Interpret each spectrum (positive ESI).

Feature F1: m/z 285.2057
LARGE (25-100%): [55.0550 [C4H7+] 67.0549 [C5H7+] 95.0858 [C7H11+ loss of C9H18O4] 249.1842 [C16H25O2+ loss of 2 H2O] 71.0861 [C5H11+] 81.0340 [C5H5O+] 93.0703 [C7H9+ loss of C9H20O4] 81.0704 [C6H9+] 79.0548 [C6H7+] 91.0545 [C7H7+ loss of C9H22O4] 155.1064 [C9H15O2+ loss of C7H14O2] 151.1113 [C10H15O+ loss of C6H14O3] 69.0705 [C5H9+] 99.0807 [C6H11O+ loss of C10H18O3] 83.0860 [C6H11+] 165.1272 [C11H17O+ loss of C5H12O3] 119.0857 [C9H11+ loss of C7H18O4] 105.0699 [C8H9+ loss of C8H20O4]]
Annotation: Composition C16H29O4+; not identified further. Estimated probability 0.99. Collision energy 27.5.

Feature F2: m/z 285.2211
LARGE (25-100%): [285.2206 [C20H29O+ precursor] 59.0499 [C3H7O+] 189.1270 [C13H17O+ loss of C7H12] 163.1115 [C11H15O+ loss of C9H14] 121.0648 [C8H9O+ loss of C12H20] 93.0702 [C7H9+ loss of C13H20O] 157.1008 [C12H13+ loss of C8H16O] 201.1268 [C14H17O+ loss of C6H12] 143.0855 [C11H11+ loss of C9H18O]]
MEDIUM (5-25%): [211.1477 [C16H19+ loss of C4H10O] 131.0853 [C10H11+ loss of C10H18O] 129.0697 [C10H9+ loss of C10H20O] 69.0705 [C5H9+] 171.1168 [C13H15+ loss of C7H14O] 123.1169 [C9H15+ loss of C11H14O] 55.0551 [C4H7+] 133.1011 [C10H13+ loss of C10H16O] 267.2095]
Annotation: Composition C20H29O+; not identified further. Estimated probability 1.00. Collision energy 27.5.
Possible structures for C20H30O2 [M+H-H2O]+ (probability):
- CC(C)(O)c1ccc2c(c1)CCC1C(C)(C)CC(O)CC21C (7%)
- CC(C)(O)c1ccc2c(c1)C(O)CC1C(C)(C)CCCC21C (3%)
- other (90%)

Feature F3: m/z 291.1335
LARGE (25-100%): [245.1279 [C14H17N2O2+ loss of CH2O2] 188.0940 [C11H12N2O+•] 217.1332 [C13H17N2O+ loss of C2H2O3] 291.1333 [C15H19N2O4+ precursor] 273.1227 [C15H17N2O3+ loss of H2O]]
MEDIUM (5-25%): [147.0439 [C9H7O2+ loss of C6H12N2O2] 244.0839 189.1023 [C11H13N2O+ loss of C4H6O3] 187.0495 [C10H7N2O2+ loss of C5H12O2] 202.1094 216.0892]
SMALL (0-5%): [204.1019 [C12H14NO2+ loss of C3H5NO2] 170.0830 230.1055 201.1027 227.1176 119.0489 84.0811]
Annotation: Likely formula C15H18N2O4 ([M+H]+, ion C15H19N2O4+). Estimated probability 0.86. Collision energy 27.5.

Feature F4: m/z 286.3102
LARGE (25-100%): [286.3098 [C18H40NO+ precursor] 230.2475 [C14H32NO+ loss of C4H8]]
MEDIUM (5-25%): [57.0707 [C4H9+] 62.0608 [C2H8NO+] 212.2371 [C14H30N+ loss of C4H10O] 71.0862 [C5H11+] 174.1848 [C10H24NO+ loss of C8H16]]
SMALL (0-5%): [85.1015 [C6H13+] 58.0658 [C3H8N+] 156.1742 [C10H22N+ loss of C8H18O] 55.0551 69.0706 72.0814 100.0829 183.1728 260.0492]
Annotation: Likely formula C18H39NO ([M+H]+, ion C18H40NO+). Class: Organonitrogen compounds. Estimated probability 0.91. Collision energy 27.5.

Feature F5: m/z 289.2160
LARGE (25-100%): [95.0859 [C7H11+ loss of C12H18O2] 119.0856 [C9H11+ loss of C10H18O2] 93.0701 [C7H9+ loss of C12H20O2] 69.0706 [C5H9+] 289.2154 [C19H29O2+ precursor] 81.0704 [C6H9+] 161.1327 [C12H17+ loss of C7H12O2] 145.1012 [C11H13+ loss of C8H16O2] 175.1480 [C13H19+ loss of C6H10O2] 57.0706 [C4H9+] 131.0857 [C10H11+ loss of C9H18O2] 83.0498 [C5H7O+] 105.0703 [C8H9+ loss of C11H20O2] 67.0551 [C5H7+] 91.0547 [C7H7+ loss of C12H22O2] 55.0550 [C4H7+] 133.1013 [C10H13+ loss of C9H16O2] 173.1324 [C13H17+ loss of C6H12O2]]
Annotation: Composition C19H29O2+; not identified further. Estimated probability 1.00. Collision energy 27.5.
Possible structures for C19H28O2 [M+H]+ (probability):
- CC(C=CC1=C(C)CCCC1(C)C)=CC=CC(C)C(=O)O (9%)
- CC(C=O)=CC=CC1C(C)C=CC2CC(C)C(O)C(C)C21 (3%)
- other (88%)

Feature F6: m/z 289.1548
LARGE (25-100%): [138.0912 [C8H12NO+ loss of C8H9NO2] 243.1488 [C15H19N2O+ loss of CH2O2] 152.0705 [C8H10NO2+ loss of C8H11NO] 150.0549 [C8H8NO2+ loss of C8H13NO] 289.1538 [C16H21N2O3+ precursor] 244.1325 [C15H18NO2+ loss of CH3NO] 81.0340 [C5H5O+] 124.0756 [C7H10NO+ loss of C9H11NO2]]
MEDIUM (5-25%): [216.1381 [C14H18NO+ loss of C2H3NO2] 122.0600 [C7H8NO+ loss of C9H13NO2] 271.1438 [C16H19N2O2+ loss of H2O] 215.1542 [C14H19N2+ loss of C2H2O3] 110.0602 [C6H8NO+ loss of C10H13NO2] 140.1068 [C8H14NO+ loss of C8H7NO2] 91.0546 [C7H7+ loss of C9H14N2O3] 165.0909 [C10H13O2+ loss of C6H8N2O] 119.0854 [C9H11+ loss of C7H10N2O3] 93.0702 [C7H9+ loss of C9H12N2O3]]
Annotation: Composition C16H21N2O3+; not identified further. Estimated probability 0.99. Collision energy 27.5.

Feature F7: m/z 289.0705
LARGE (25-100%): [153.0180 [C7H5O4+ loss of C8H8O2] 107.0493 [C7H7O+ loss of C8H6O5] 149.0231 [C8H5O3+ loss of C7H8O3] 215.0699 [C13H11O3+ loss of C2H2O3] 243.0647 [C14H11O4+ loss of CH2O2]]
MEDIUM (5-25%): [121.0283 [C7H5O2+ loss of C8H8O4] 271.0594 [C15H11O5+ loss of H2O] 197.0592 [C13H9O2+ loss of C2H4O4] 169.0644 [C12H9O+ loss of C3H4O5] 167.0335 [C8H7O4+ loss of C7H6O2] 289.0702 [C15H13O6+ precursor] 135.0437 [C8H7O2+ loss of C7H6O4] 195.0282 [C9H7O5+ (*C1Oc2cc(O)cc(O)c2C(=O)C1O)] 141.0699 [C11H9+ loss of C4H4O6]]
SMALL (0-5%): [68.9977 [C3HO2+] 119.0491 [C8H7O+ loss of C7H6O5] 91.0544 [C7H7+ benzyl/tropylium] 139.0387 [C7H7O3+ loss of C8H6O3]]
Annotation: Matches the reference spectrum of Dihydrokaempferol. Formula C15H12O6, ion [M+H]+, structure O=C1c2c(O)cc(O)cc2OC(c2ccc(O)cc2)C1O. (Phenylpropanoids and polyketides > Flavonoids). Collision energy 27.5.

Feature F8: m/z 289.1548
LARGE (25-100%): [138.0912 [C8H12NO+ loss of C8H9NO2] 243.1488 [C15H19N2O+ loss of CH2O2] 152.0705 [C8H10NO2+ loss of C8H11NO] 150.0549 [C8H8NO2+ loss of C8H13NO] 289.1538 [C16H21N2O3+ precursor] 244.1325 [C15H18NO2+ loss of CH3NO] 81.0340 [C5H5O+] 124.0756 [C7H10NO+ loss of C9H11NO2]]
MEDIUM (5-25%): [216.1381 [C14H18NO+ loss of C2H3NO2] 122.0600 [C7H8NO+ loss of C9H13NO2] 271.1438 [C16H19N2O2+ loss of H2O] 215.1542 [C14H19N2+ loss of C2H2O3] 110.0602 [C6H8NO+ loss of C10H13NO2] 140.1068 [C8H14NO+ loss of C8H7NO2] 91.0546 [C7H7+ loss of C9H14N2O3] 165.0909 [C10H13O2+ loss of C6H8N2O] 119.0854 [C9H11+ loss of C7H10N2O3] 93.0702 [C7H9+ loss of C9H12N2O3]]
Annotation: Composition C16H21N2O3+; not identified further. Estimated probability 0.99. Collision energy 27.5.

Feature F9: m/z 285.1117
LARGE (25-100%): [253.0854 [C16H13O3+ loss of CH4O] 225.0906 [C15H13O2+ loss of C2H4O2] 165.0697 [C13H9+ loss of C4H8O4] 193.0646 [C14H9O+ loss of C3H8O3] 221.0595 [C15H9O2+ loss of C2H8O2] 210.0673 [C14H10O2+•] 285.1117 [C17H17O4+ precursor]]
MEDIUM (5-25%): [182.0726 [C13H10O+•] 238.0619 [C15H10O3+•] 161.0593 [C10H9O2+ loss of C7H8O2] 181.0643 [C13H9O+ loss of C4H8O3] 254.0924]
SMALL (0-5%): [146.0361 105.0703 [C8H9+ loss of C9H8O4] 153.0698 [C12H9+ loss of C5H8O4] 239.0699 [C15H11O3+ loss of C2H6O] 133.0646 211.0750]
Annotation: Composition C17H17O4+; not identified further. Estimated probability 1.00. Collision energy 27.5.

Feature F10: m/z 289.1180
LARGE (25-100%): [211.0864 [C13H11N2O+ loss of C2H6O3] 182.0836 [C12H10N2+•] 289.1183 [C15H17N2O4+ precursor]]
MEDIUM (5-25%): [271.1075 [C15H15N2O3+ loss of H2O] 241.0968 [C14H13N2O2+ loss of CH4O2] 195.0917 [C13H11N2+ loss of C2H6O4] 137.0598 [C8H9O2+ loss of C7H8N2O2] 253.0965 [C15H13N2O2+ loss of 2 H2O] 207.0914 [C14H11N2+ loss of CH6O4] 225.1025 [C14H13N2O+ loss of CH2O2 + H2O] 209.0708 [C13H9N2O+ loss of C2H8O3] 181.0756 [C12H9N2+ loss of C3H8O4] 223.0862 [C14H11N2O+ loss of CH6O3]]
SMALL (0-5%): [183.0913 [C12H11N2+ loss of C3H6O4] 98.9756 56.9655 197.0717 235.0871]
Annotation: Likely formula C15H16N2O4 ([M+H]+, ion C15H17N2O4+). Estimated probability 0.97. Collision energy 27.5.
Possible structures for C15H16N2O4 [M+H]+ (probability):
- OCC(O)C(O)C(O)c1nccc2c1[nH]c1ccccc12 (in silico) (15%)
- other (85%)

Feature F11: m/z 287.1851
LARGE (25-100%): [81.0704 [C6H9+] 269.1742 [C15H25O4+ loss of H2O] 67.0550 [C5H7+] 93.0703 [C7H9+ loss of C8H18O5] 79.0548 [C6H7+] 107.0858 [C8H11+ loss of C7H16O5] 149.1324 [C11H17+ loss of C4H10O5] 57.0343 [C3H5O+] 69.0706 [C5H9+] 95.0859 [C7H11+ loss of C8H16O5]]
MEDIUM (5-25%): [55.0550 [C4H7+] 121.1012 [C9H13+ loss of C6H14O5] 91.0546 [C7H7+ loss of C8H20O5] 83.0861 [C6H11+] 159.1167 [C12H15+ loss of C3H12O5] 97.0652 [C6H9O+ loss of C9H18O4] 83.0498 [C5H7O+] 131.0854 [C10H11+ loss of C5H16O5]]
Annotation: Composition C15H27O5+; not identified further. Estimated probability 0.97. Collision energy 27.5.

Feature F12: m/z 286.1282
LARGE (25-100%): [106.0654 [C7H8N+ loss of C6H12O6] 124.0757 [C7H10NO+ loss of C6H10O5]]
MEDIUM (5-25%): [85.0289 [C4H5O2+] 69.0342 [C4H5O+] 110.0716 97.0288 [C5H5O2+ loss of C8H15NO4] 116.0707 [C5H10NO2+ loss of C8H10O4]]
SMALL (0-5%): [61.0291 [C2H5O2+] 70.0658 [C4H8N+] 72.0813 [C4H10N+] 286.1284 [C13H20NO6+ precursor] 60.0815 185.0261 81.0342 227.0368 127.0391 167.0162 57.0342]
Annotation: Likely formula C13H19NO6 ([M+H]+, ion C13H20NO6+). Estimated probability 0.98. Collision energy 27.5.

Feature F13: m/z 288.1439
LARGE (25-100%): [161.0594 [C10H9O2+ loss of C3H13NO4] 207.1013 [C12H15O3+ loss of CH7NO3] 121.0648 [C8H9O+ loss of C5H13NO5] 189.0907 [C12H13O2+ loss of CH9NO4] 161.0959 [C11H13O+ loss of C2H9NO5] 179.0700 [C10H11O3+ loss of C3H11NO3]]
MEDIUM (5-25%): [107.0493 [C7H7O+ loss of C6H15NO5] 163.0750 [C10H11O2+ loss of C3H11NO4] 137.0594 [C8H9O2+ loss of C5H13NO4] 91.0546 [C7H7+ loss of C6H15NO6] 129.0697 [C10H9+ loss of C3H13NO6] 135.0804 [C9H11O+ loss of C4H11NO5] 105.0700 [C8H9+ loss of C5H13NO6] 146.0724 271.1173 [C13H19O6+ loss of NH3]]
SMALL (0-5%): [131.0494 [C9H7O+ loss of C4H15NO5] 133.0647 [C9H9O+ loss of C4H13NO5] 183.1015]
Annotation: Composition C13H22NO6+; not identified further. Estimated probability 0.90. Collision energy 27.5.

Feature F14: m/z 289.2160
LARGE (25-100%): [85.0653 [C5H9O+] 59.0500 [C3H7O+] 55.0551 [C4H7+] 289.2168 [C19H29O2+ precursor] 125.0962 [C8H13O+ loss of C11H16O] 95.0856 [C7H11+ loss of C12H18O2] 93.0705 [C7H9+ loss of C12H20O2] 91.0546 [C7H7+ loss of C12H22O2] 157.1014 [C12H13+ loss of C7H16O2] 173.1324 [C13H17+ loss of C6H12O2] 131.0854 [C10H11+ loss of C9H18O2] 183.1167 67.0549 [C5H7+] 119.0859 [C9H11+ loss of C10H18O2] 105.0703 [C8H9+ loss of C11H20O2]]
MEDIUM (5-25%): [133.1006 [C10H13+ loss of C9H16O2] 143.0858 [C11H11+ loss of C8H18O2] 171.1167 [C13H15+ loss of C6H14O2]]
Annotation: Composition C19H29O2+; not identified further. Estimated probability 1.00. Collision energy 27.5.

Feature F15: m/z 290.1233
LARGE (25-100%): [255.0859 [C12H15O6+ loss of H2O + NH3] 81.0705 [C6H9+] 79.0549 [C6H7+] 165.0910 [C10H13O2+ loss of C2H7NO5] 97.0652 [C6H9O+ loss of C6H11NO6] 91.0546 [C7H7+ loss of C5H13NO7] 85.0291 [C4H5O2+] 69.0341 [C4H5O+] 95.0130 [C5H3O2+ loss of C7H17NO5] 95.0495 [C6H7O+ loss of C6H13NO6] 228.1590 93.0705 [C7H9+ loss of C5H11NO7] 193.0863 [C11H13O3+ loss of CH7NO4] 109.0653 [C7H9O+ loss of C5H11NO6] 163.0755 [C10H11O2+ loss of C2H9NO5] 69.0706 [C5H9+]]
MEDIUM (5-25%): [121.0650 [C8H9O+ loss of C4H11NO6] 105.0702 [C8H9+ loss of C4H11NO7]]
Annotation: Likely formula C12H16O7 ([M+NH4]+, ion C12H20NO7+). Estimated probability 0.85. Collision energy 27.5.

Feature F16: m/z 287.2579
LARGE (25-100%): [69.0706 [C5H9+] 55.0551 [C4H7+] 83.0861 [C6H11+] 81.0703 [C6H9+] 57.0707 [C4H9+] 93.0702 [C7H9+ loss of C10H26O3] 95.0858 [C7H11+ loss of C10H24O3] 97.1015 [C7H13+ loss of C10H22O3] 121.1011 [C9H13+ loss of C8H22O3] 107.0856 [C8H11+ loss of C9H24O3] 67.0548 [C5H7+]]
MEDIUM (5-25%): [219.2105 [C16H27+ loss of CH8O3] 135.1167 [C10H15+ loss of C7H20O3] 237.2209 [C16H29O+ loss of CH6O2] 97.0652 [C6H9O+ loss of C11H26O2] 71.0861 [C5H11+] 111.1171 [C8H15+ loss of C9H20O3] 79.0548 [C6H7+]]
Annotation: Likely formula C17H34O3 ([M+H]+, ion C17H35O3+). Class: Fatty Acyls. Estimated probability 0.99. Collision energy 27.5.
Possible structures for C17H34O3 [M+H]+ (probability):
- methyl 10-hydroxyhexadecanoate, CCCCCCC(O)CCCCCCCCC(=O)OC (5%)
- methyl 9-hydroxyhexadecanoate, CCCCCCCC(O)CCCCCCCC(=O)OC (5%)
- Methyl 16-hydroxyhexadecanoate, COC(=O)CCCCCCCCCCCCCCCO (4%)
- methyl 8-hydroxyhexadecanoate, CCCCCCCCC(O)CCCCCCC(=O)OC (3%)
- methyl 7-hydroxyhexadecanoate, CCCCCCCCCC(O)CCCCCC(=O)OC (3%)
- other (80%)

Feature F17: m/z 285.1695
LARGE (25-100%): [81.0340 [C5H5O+] 193.1223 [C12H17O2+ loss of C3H8O3] 95.0495 [C6H7O+ loss of C9H18O4]]
MEDIUM (5-25%): [91.0547 [C7H7+ loss of C8H18O5] 83.0860 [C6H11+] 105.0701 [C8H9+ loss of C7H16O5] 81.0704 [C6H9+] 79.0547 [C6H7+] 57.0343 [C3H5O+] 67.0549 [C5H7+] 119.0856 [C9H11+ loss of C6H14O5] 85.0290 [C4H5O2+] 55.0551 [C4H7+] 93.0702 [C7H9+ loss of C8H16O5] 267.1582 [C15H23O4+ loss of H2O] 157.1010 [C12H13+ loss of C3H12O5] 285.1687 [C15H25O5+ precursor] 129.0698 [C10H9+ loss of C5H16O5]]
Annotation: Likely formula C15H24O5 ([M+H]+, ion C15H25O5+). Class: Fatty Acyls. Estimated probability 0.72. Collision energy 27.5.
Possible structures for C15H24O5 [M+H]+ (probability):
- O=C(CCCCCCCc1ccco1)OCC(O)CO (in silico) (11%)
- CCC=CCC1C(=O)CCC1CC(=O)OCC(O)CO (10%)
- other (79%)

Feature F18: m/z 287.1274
LARGE (25-100%): [195.0801 [C14H11O+ loss of C3H8O3] 167.0854 [C13H11+ loss of C4H8O4] 227.1062 [C15H15O2+ loss of C2H4O2] 137.0595 [C8H9O2+ loss of C9H10O2] 255.1010 [C16H15O3+ loss of CH4O] 287.1274 [C17H19O4+ precursor] 152.0614 [C12H8+•] 163.0751 [C10H11O2+ loss of C7H8O2] 223.0752 [C15H11O2+ loss of C2H8O2]]
MEDIUM (5-25%): [197.0594 [C13H9O2+ loss of C4H10O2] 166.0776 [C13H10+•] 121.0648 [C8H9O+ loss of C9H10O3] 212.0830 [C14H12O2+•] 165.0697 [C13H9+ loss of C4H10O4] 103.0545 [C8H7+ loss of C9H12O4] 135.0802 [C9H11O+ loss of C8H8O3] 151.0752 [C9H11O2+ loss of C8H8O2] 105.0700 [C8H9+ loss of C9H10O4]]
Annotation: Composition C17H19O4+; not identified further. Estimated probability 1.00. Collision energy 27.5.

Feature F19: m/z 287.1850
LARGE (25-100%): [81.0704 [C6H9+] 67.0549 [C5H7+] 93.0702 [C7H9+ loss of C8H18O5] 269.1741 79.0547 [C6H7+] 107.0858 [C8H11+ loss of C7H16O5] 149.1323 [C11H17+ loss of C4H10O5] 69.0705 [C5H9+] 95.0859 [C7H11+ loss of C8H16O5] 57.0343 [C3H5O+] 91.0546 [C7H7+ loss of C8H20O5]]
MEDIUM (5-25%): [55.0550 [C4H7+] 121.1013 [C9H13+ loss of C6H14O5] 83.0860 [C6H11+] 159.1163 [C12H15+ loss of C3H12O5] 97.0650 [C6H9O+ loss of C9H18O4] 131.0854 [C10H11+ loss of C5H16O5] 83.0496 [C5H7O+]]
Annotation: Level 3: related to the [M+H]+ ion of 1,5,9-trihydroxy-5,7,7-trimethyl-4,5a,6,8,8a,9-hexahydro-1H-azuleno[5,6-c]furan-3-one, CC1(C)CC2C(O)C3=C(CC(C)(O)C2C1)C(=O)OC3O, with +H4 (+4.0313 Da). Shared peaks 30, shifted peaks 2. That gives C15H26O5 ([M+H]+). The link is tentative. Collision energy 27.5.

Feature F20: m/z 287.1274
LARGE (25-100%): [195.0803 [C14H11O+ loss of C3H8O3] 167.0853 [C13H11+ loss of C4H8O4] 227.1064 [C15H15O2+ loss of C2H4O2] 255.1011 [C16H15O3+ loss of CH4O] 287.1274 [C17H19O4+ precursor] 137.0595 [C8H9O2+ loss of C9H10O2] 152.0618 [C12H8+•] 223.0750 [C15H11O2+ loss of C2H8O2]]
MEDIUM (5-25%): [163.0753 [C10H11O2+ loss of C7H8O2] 135.0804 [C9H11O+ loss of C8H8O3] 197.0596 [C13H9O2+ loss of C4H10O2] 212.0830 [C14H12O2+•] 166.0776 [C13H10+•] 149.0599 [C9H9O2+ loss of C8H10O2] 165.0695 [C13H9+ loss of C4H10O4] 121.0649 [C8H9O+ loss of C9H10O3] 151.0754 [C9H11O2+ loss of C8H8O2] 194.0723 [C14H10O+•]]
Annotation: Composition C17H19O4+; not identified further. Estimated probability 1.00. Collision energy 27.5.

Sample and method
Study organism: Cycas revoluta
Mass spectrometer: Q Exactive
Dataset: Reference metabolome of Cycas revoluta, several tissues, redundant spectra removed
